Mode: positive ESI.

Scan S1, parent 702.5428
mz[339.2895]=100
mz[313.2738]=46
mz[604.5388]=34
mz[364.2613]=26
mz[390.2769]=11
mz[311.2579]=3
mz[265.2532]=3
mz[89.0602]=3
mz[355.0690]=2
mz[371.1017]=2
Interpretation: The ion is C39H77NO7P+. RT 1418 s.
Peak assignments: 390.2769 C20H41NO4P+; 364.2613 C18H39NO4P+; 339.2895 C21H39O3+; 313.2738 C19H37O3+

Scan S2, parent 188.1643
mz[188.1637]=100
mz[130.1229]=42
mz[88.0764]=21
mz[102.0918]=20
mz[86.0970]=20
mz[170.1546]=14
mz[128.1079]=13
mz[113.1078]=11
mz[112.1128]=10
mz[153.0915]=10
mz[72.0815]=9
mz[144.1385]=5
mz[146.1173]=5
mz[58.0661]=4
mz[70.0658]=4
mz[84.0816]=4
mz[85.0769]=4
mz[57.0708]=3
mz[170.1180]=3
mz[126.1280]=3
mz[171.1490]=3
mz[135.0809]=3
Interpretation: The ion is C10H22NO2+. RT 1421 s.
Peak assignments: 188.1637 precursor; 170.1546 C10H20NO+ loss of H2O; 146.1173 C7H16NO2+ loss of C3H6; 144.1385 C8H18NO+ loss of C2H4O; 130.1229 C7H16NO+ loss of C3H6O; 128.1079 C7H14NO+ loss of C3H8O; 126.1280 C8H16N+ loss of C2H6O2; 112.1128 C7H14N+ loss of C3H8O2; 102.0918 C5H12NO+ loss of C5H10O; 88.0764 C4H10NO+ loss of C6H12O; 86.0970 C5H12N+ loss of C5H10O2; 84.0816 C5H10N+ loss of C5H12O2; 72.0815 C4H10N+ loss of C6H12O2; 70.0658 C4H8N+ loss of C6H14O2; 58.0661 C3H8N+ loss of C7H14O2; 57.0708 C4H9+ loss of C6H13NO2

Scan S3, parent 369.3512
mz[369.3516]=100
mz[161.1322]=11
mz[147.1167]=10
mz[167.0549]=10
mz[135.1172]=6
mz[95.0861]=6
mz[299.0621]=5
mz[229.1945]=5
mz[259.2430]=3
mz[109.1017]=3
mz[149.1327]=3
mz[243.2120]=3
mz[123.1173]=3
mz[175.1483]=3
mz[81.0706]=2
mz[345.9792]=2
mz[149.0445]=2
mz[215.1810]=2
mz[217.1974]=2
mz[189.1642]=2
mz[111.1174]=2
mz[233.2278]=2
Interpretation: Cholesterol, CC(C)CCCC(C)C1CCC2C3CC=C4CC(O)CCC4(C)C3CCC12C or a close isomer (C27H46O, [M+H-H2O]+). RT 1421 s.
Peak assignments: 369.3516 precursor; 259.2430 C19H31+ loss of C8H14; 229.1945 C17H25+ loss of C10H20; 189.1642 C14H21+ loss of C13H24; 175.1483 C13H19+ loss of C14H26; 161.1322 C12H17+; 149.1327 C11H17+; 147.1167 C11H15+; 135.1172 C10H15+; 123.1173 C9H15+; 111.1174 C8H15+; 109.1017 C8H13+; 95.0861 C7H11+; 81.0706 C6H9+
Candidates, with the chance of each: Cholesterol, CC(C)CCCC(C)C1CCC2C3CC=C4CC(O)CCC4(C)C3CCC12C as [M+H-H2O]+ 0.31; CCCCCCC(C)C1CCC2C3CC=C4CC(O)CCC4(C)C3CCC12C as [M+H-H2O]+ 0.13; CC(C)CCCC(C)C1CC2C3CC=C4CC(O)CCC4(C)C3CCC2(C)C1 as [M+H-H2O]+ 0.12; 5-beta-cholestan-3-beta,6-beta-diol, CC(C)CCCC(C)C1CCC2C3CC(O)C4CC(O)CCC4(C)C3CCC12C as [M+H-2H2O]+ 0.06; CC(CCC(C)(C)C)C1CCC2C3CC=C4CC(O)CCC4(C)C3CCC12C as [M+H-H2O]+ 0.05; something else 0.33

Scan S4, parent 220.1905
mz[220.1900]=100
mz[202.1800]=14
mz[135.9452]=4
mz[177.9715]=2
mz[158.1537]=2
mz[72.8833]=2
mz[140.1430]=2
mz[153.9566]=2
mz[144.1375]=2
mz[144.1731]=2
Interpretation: The ion is C11H26NO3+. RT 1421 s.
Peak assignments: 220.1900 precursor; 202.1800 C11H24NO2+ loss of H2O; 158.1537 C9H20NO+ loss of C2H6O2; 144.1375 C8H18NO+ loss of C3H8O2; 140.1430 C9H18N+ loss of C2H8O3

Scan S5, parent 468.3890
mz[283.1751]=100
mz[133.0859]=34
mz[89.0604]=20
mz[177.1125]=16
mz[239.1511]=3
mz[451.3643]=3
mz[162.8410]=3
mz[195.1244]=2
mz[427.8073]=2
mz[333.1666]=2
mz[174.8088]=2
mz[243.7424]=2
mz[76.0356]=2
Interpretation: C24H54NO7+; most likely C24H50O7 as [M+NH4]+. No structure assigned. Class: Organooxygen compounds. RT 1421 s.
Peak assignments: 283.1751 C12H27O7+ loss of C12H27N
Candidates for C24H50O7 [M+NH4]+, with the chance of each: Hexaethylene glycol monododecyl ether, CCCCCCCCCCCCOCCOCCOCCOCCOCCOCCO 0.30; CCCCCCCCCCC(C)OCCOCCOCCOCCOCCOCCO (in silico) 0.07; CC(C)CC(C)CC(CC(C)C)OCCOCCOCCOCCOCCOCCO 0.07; something else 0.56

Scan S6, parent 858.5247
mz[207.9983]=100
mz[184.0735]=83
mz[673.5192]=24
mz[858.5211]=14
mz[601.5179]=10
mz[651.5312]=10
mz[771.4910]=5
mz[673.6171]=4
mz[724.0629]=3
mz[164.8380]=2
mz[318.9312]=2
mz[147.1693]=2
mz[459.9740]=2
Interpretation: C46H78NNaO10P+; most likely C46H78NO10P as [M+Na]+. No structure assigned. Class: Glycerophospholipids. RT 1421 s.
Peak assignments: 858.5211 precursor; 207.9983 C3H8NNaO6P+

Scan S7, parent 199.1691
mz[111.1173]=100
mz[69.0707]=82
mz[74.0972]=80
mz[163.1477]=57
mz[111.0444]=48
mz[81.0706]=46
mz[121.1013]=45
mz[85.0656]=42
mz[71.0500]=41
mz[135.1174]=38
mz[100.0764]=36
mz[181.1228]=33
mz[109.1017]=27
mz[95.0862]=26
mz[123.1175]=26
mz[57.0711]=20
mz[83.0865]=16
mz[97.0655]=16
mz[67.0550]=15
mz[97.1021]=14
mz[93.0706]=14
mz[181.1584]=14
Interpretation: C12H23O2+; most likely C12H22O2 as [M+H]+. No structure assigned. RT 1424 s.
Peak assignments: 181.1584 C12H21O+ loss of H2O; 163.1477 C12H19+ loss of 2 H2O; 135.1174 C10H15+ loss of C2H8O2; 123.1175 C9H15+ loss of C3H8O2; 121.1013 C9H13+ loss of C3H10O2; 111.1173 C8H15+ loss of C4H8O2; 109.1017 C8H13+ loss of C4H10O2; 97.1021 C7H13+ loss of C5H10O2; 97.0655 C6H9O+ loss of C6H14O; 95.0862 C7H11+ loss of C5H12O2; 93.0706 C7H9+ loss of C5H14O2; 85.0656 C5H9O+ loss of C7H14O; 83.0865 C6H11+ loss of C6H12O2; 81.0706 C6H9+ loss of C6H14O2; 71.0500 C4H7O+ loss of C8H16O; 69.0707 C5H9+ loss of C7H14O2; 67.0550 C5H7+ loss of C7H16O2
Candidates for C12H22O2 [M+H]+, with the chance of each: oct-7-enyl butanoate, C=CCCCCCCOC(=O)CCC 0.17; oct-7-enyl 2-methylpropanoate, C=CCCCCCCOC(=O)C(C)C 0.04; something else 0.79

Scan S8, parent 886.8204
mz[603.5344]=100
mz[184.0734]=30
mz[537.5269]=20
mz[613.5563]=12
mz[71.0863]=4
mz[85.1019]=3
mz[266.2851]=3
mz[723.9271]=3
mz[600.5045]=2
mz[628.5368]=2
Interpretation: Best ion formula, uncertain: C57H108NO5+. RT 1434 s.
Peak assignments: 613.5563 C41H73O3+; 603.5344 C39H71O4+; 537.5269 C38H67N+•; 71.0863 C5H11+

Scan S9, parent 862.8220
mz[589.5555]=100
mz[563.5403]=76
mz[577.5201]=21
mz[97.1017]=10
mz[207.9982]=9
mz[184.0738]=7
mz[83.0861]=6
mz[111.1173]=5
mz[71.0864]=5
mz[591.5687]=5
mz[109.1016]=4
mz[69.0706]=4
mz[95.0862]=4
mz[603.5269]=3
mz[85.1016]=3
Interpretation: C55H108NO5+; most likely C55H104O5 as [M+NH4]+. No structure assigned. Class: Glycerolipids. RT 1446 s.
Peak assignments: 591.5687 C39H75O3+; 589.5555 C39H73O3+; 577.5201 C37H69O4+; 563.5403 C37H71O3+; 111.1173 C8H15+; 109.1016 C8H13+; 97.1017 C7H13+; 83.0861 C6H11+; 71.0864 C5H11+

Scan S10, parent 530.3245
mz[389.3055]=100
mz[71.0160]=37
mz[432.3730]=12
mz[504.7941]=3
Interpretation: The ion is C27H49NO7P+. Class: Glycerophospholipids. RT 1458 s.
Peak assignments: 389.3055 C25H41O3+ loss of C2H8NO4P

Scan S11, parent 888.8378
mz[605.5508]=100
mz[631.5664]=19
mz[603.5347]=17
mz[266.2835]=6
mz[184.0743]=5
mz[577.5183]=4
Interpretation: C57H110NO5+; most likely C57H106O5 as [M+NH4]+. No structure assigned. Class: Glycerolipids. RT 1462 s.
Peak assignments: 631.5664 C41H75O4+; 605.5508 C39H73O4+; 603.5347 C39H71O4+; 266.2835 C18H36N+

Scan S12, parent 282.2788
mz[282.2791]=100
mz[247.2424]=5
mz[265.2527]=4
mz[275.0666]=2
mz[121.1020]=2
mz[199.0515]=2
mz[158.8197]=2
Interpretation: The ion is C18H36NO+. May be an in-source fragment. RT 1469 s.
Peak assignments: 282.2791 precursor; 265.2527 C18H33O+ loss of NH3; 247.2424 C18H31+ loss of H2O + NH3; 121.1020 C9H13+ loss of C9H23NO

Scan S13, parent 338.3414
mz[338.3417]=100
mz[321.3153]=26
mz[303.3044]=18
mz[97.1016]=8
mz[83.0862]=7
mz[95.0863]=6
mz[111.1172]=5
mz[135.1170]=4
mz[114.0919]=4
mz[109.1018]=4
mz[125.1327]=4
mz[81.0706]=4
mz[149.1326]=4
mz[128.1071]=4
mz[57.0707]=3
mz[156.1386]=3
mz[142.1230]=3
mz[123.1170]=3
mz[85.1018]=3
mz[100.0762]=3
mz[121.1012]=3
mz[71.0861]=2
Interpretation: C22H44NO+; most likely C22H43NO as [M+H]+. No structure assigned. Class: Fatty Acyls. RT 1470 s.
Peak assignments: 338.3417 precursor; 321.3153 C22H41O+ loss of NH3; 303.3044 C22H39+ loss of H2O + NH3; 156.1386 C9H18NO+ loss of C13H26; 149.1326 C11H17+ loss of C11H27NO; 142.1230 C8H16NO+ loss of C14H28; 135.1170 C10H15+; 128.1071 C7H14NO+; 125.1327 C9H17+; 123.1170 C9H15+; 121.1012 C9H13+; 114.0919 C6H12NO+; 111.1172 C8H15+; 109.1018 C8H13+; 100.0762 C5H10NO+; 97.1016 C7H13+; 95.0863 C7H11+; 85.1018 C6H13+; 83.0862 C6H11+; 81.0706 C6H9+; 71.0861 C5H11+; 57.0707 C4H9+

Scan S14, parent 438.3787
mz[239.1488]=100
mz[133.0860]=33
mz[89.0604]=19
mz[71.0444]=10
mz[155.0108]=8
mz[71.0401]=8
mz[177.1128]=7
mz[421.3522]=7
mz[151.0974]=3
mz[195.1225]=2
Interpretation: C23H52NO6+; most likely C23H48O6 as [M+NH4]+. No structure assigned. Class: Organooxygen compounds. RT 1471 s.
Peak assignments: 421.3522 C23H49O6+ loss of NH3; 239.1488 C10H23O6+ loss of C13H29N
Candidates for C23H48O6 [M+NH4]+, with the chance of each: 2-[2-[2-[2-(2-tridecoxyethoxy)ethoxy]ethoxy]ethoxy]ethanol, CCCCCCCCCCCCCOCCOCCOCCOCCOCCO 0.22; CCCCCCCCCCCC(C)OCCOCCOCCOCCOCCO (in silico) 0.05; something else 0.73

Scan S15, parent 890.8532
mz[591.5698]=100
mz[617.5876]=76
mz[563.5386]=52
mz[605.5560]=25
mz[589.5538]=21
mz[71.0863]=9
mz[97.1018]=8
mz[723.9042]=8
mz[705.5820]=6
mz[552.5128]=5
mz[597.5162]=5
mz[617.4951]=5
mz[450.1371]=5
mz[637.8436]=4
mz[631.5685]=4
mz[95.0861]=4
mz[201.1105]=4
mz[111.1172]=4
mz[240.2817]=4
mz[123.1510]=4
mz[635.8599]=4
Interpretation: Best ion formula, uncertain: C57H112NO5+. RT 1474 s.
Peak assignments: 617.5876 C41H77O3+; 591.5698 C39H75O3+; 589.5538 C39H73O3+; 563.5386 C37H71O3+; 97.1018 C7H13+; 95.0861 C7H11+; 71.0863 C5H11+

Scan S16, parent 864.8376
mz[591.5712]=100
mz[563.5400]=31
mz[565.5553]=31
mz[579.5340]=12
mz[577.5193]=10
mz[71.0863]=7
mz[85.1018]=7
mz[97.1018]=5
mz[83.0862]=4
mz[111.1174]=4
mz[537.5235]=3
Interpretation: C55H110NO5+; most likely C55H106O5 as [M+NH4]+. No structure assigned. Class: Glycerolipids. RT 1475 s.
Peak assignments: 591.5712 C39H75O3+; 579.5340 C37H71O4+; 565.5553 C37H73O3+; 563.5400 C37H71O3+; 97.1018 C7H13+; 85.1018 C6H13+; 71.0863 C5H11+

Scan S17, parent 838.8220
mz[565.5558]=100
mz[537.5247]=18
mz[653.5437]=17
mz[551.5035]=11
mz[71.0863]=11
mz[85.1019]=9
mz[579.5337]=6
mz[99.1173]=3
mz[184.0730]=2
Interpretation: C53H108NO5+; most likely C53H104O5 as [M+NH4]+. No structure assigned. Class: Glycerolipids. RT 1476 s.
Peak assignments: 565.5558 C37H73O3+; 537.5247 C35H69O3+; 85.1019 C6H13+; 71.0863 C5H11+

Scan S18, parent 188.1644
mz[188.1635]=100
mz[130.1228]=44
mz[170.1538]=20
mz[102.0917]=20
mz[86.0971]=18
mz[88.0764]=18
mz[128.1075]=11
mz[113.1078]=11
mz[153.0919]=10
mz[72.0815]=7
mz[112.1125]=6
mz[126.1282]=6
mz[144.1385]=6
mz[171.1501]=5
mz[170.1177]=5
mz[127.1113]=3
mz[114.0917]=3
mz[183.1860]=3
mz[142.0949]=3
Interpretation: The ion is C10H22NO2+. RT 1482 s.
Peak assignments: 188.1635 precursor; 170.1538 C10H20NO+ loss of H2O; 144.1385 C8H18NO+ loss of C2H4O; 130.1228 C7H16NO+ loss of C3H6O; 128.1075 C7H14NO+ loss of C3H8O; 127.1113 C8H15O+ loss of C2H7NO; 126.1282 C8H16N+ loss of C2H6O2; 114.0917 C6H12NO+ loss of C4H10O; 112.1125 C7H14N+ loss of C3H8O2; 102.0917 C5H12NO+ loss of C5H10O; 88.0764 C4H10NO+ loss of C6H12O; 86.0971 C5H12N+ loss of C5H10O2; 72.0815 C4H10N+ loss of C6H12O2

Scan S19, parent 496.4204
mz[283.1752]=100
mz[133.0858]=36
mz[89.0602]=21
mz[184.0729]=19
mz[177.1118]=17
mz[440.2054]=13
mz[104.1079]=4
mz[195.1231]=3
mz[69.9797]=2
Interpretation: C26H58NO7+; most likely C26H54O7 as [M+NH4]+. No structure assigned. Class: Organooxygen compounds. RT 1488 s.
Peak assignments: 283.1752 C12H27O7+
Candidates for C26H54O7 [M+NH4]+, with the chance of each: 3,6,9,12,15,18-Hexaoxadotriacontan-1-ol, CCCCCCCCCCCCCCOCCOCCOCCOCCOCCOCCO 0.25; CCCCCCCCCCCCC(C)OCCOCCOCCOCCOCCOCCO (in silico) 0.07; something else 0.68

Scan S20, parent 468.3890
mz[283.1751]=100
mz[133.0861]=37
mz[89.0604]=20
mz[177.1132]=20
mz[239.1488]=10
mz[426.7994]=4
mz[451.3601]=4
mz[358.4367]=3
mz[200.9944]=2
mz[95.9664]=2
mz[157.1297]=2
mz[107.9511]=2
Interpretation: C24H54NO7+; most likely C24H50O7 as [M+NH4]+. No structure assigned. Class: Organooxygen compounds. RT 1489 s.
Peak assignments: 283.1751 C12H27O7+ loss of C12H27N; 239.1488 C10H23O6+
Candidates for C24H50O7 [M+NH4]+, with the chance of each: Hexaethylene glycol monododecyl ether, CCCCCCCCCCCCOCCOCCOCCOCCOCCOCCO 0.30; CCCCCCCCCCC(C)OCCOCCOCCOCCOCCOCCO (in silico) 0.07; CC(C)CC(C)CC(CC(C)C)OCCOCCOCCOCCOCCOCCO 0.07; something else 0.56

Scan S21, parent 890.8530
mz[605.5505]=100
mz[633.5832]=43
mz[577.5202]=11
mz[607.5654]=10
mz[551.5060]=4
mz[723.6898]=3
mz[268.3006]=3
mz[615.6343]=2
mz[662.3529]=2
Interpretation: Best ion formula, uncertain: C57H112NO5+. RT 1495 s.
Peak assignments: 633.5832 C41H77O4+; 607.5654 C39H75O4+; 605.5505 C39H73O4+; 577.5202 C37H69O4+

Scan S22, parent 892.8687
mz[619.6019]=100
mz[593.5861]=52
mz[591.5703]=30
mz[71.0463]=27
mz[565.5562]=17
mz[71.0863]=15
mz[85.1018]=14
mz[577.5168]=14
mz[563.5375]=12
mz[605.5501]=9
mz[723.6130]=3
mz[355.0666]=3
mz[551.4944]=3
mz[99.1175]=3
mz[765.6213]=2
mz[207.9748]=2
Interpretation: Best ion formula, uncertain: C57H114NO5+. RT 1506 s.
Peak assignments: 619.6019 C41H79O3+; 593.5861 C39H77O3+; 591.5703 C39H75O3+; 565.5562 C37H73O3+; 563.5375 C37H71O3+; 85.1018 C6H13+; 71.0863 C5H11+

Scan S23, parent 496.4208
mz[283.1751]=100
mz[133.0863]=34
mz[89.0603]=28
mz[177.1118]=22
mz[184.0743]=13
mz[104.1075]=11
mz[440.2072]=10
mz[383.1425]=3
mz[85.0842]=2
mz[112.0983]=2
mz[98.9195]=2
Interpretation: C26H58NO7+; most likely C26H54O7 as [M+NH4]+. No structure assigned. Class: Organooxygen compounds. RT 1513 s.
Peak assignments: 283.1751 C12H27O7+
Candidates for C26H54O7 [M+NH4]+, with the chance of each: 3,6,9,12,15,18-Hexaoxadotriacontan-1-ol, CCCCCCCCCCCCCCOCCOCCOCCOCCOCCOCCO 0.24; CCCCCCCCCCCCC(C)OCCOCCOCCOCCOCCOCCO (in silico) 0.07; something else 0.69

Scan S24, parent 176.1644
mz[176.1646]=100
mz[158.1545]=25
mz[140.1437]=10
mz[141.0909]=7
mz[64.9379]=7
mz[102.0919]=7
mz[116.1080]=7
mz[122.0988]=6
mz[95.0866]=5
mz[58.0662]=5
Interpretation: C9H22NO2+; most likely C9H21NO2 as [M+H]+. No structure assigned. RT 1542 s.
Peak assignments: 176.1646 precursor; 158.1545 C9H20NO+ loss of H2O; 140.1437 C9H18N+ loss of 2 H2O; 102.0919 C5H12NO+ loss of C4H10O

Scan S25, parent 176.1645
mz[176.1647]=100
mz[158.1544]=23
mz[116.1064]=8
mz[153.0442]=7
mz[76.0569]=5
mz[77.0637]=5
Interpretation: C9H22NO2+; most likely C9H21NO2 as [M+H]+. No structure assigned. RT 1583 s.
Peak assignments: 176.1647 precursor; 158.1544 C9H20NO+ loss of H2O; 116.1064 C6H14NO+ loss of C3H8O
Candidates for C9H21NO2 [M+H]+, with the chance of each: CCCCN(CO)CCC(C)O (in silico) 0.11; CCN(CC)CC(O)CC(C)O (in silico) 0.06; CCCCN(CO)CCCCO (in silico) 0.04; something else 0.79

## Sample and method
Organism: Mus musculus
MS platform: Q Exactive
Extract: chloroform lipid extract, 3x diluted
Material: whole brain
Genotype: wild type
Data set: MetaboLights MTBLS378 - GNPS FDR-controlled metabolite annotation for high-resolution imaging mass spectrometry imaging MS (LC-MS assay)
Keywords: GNPS Metabolomics MetaboLights
MassIVE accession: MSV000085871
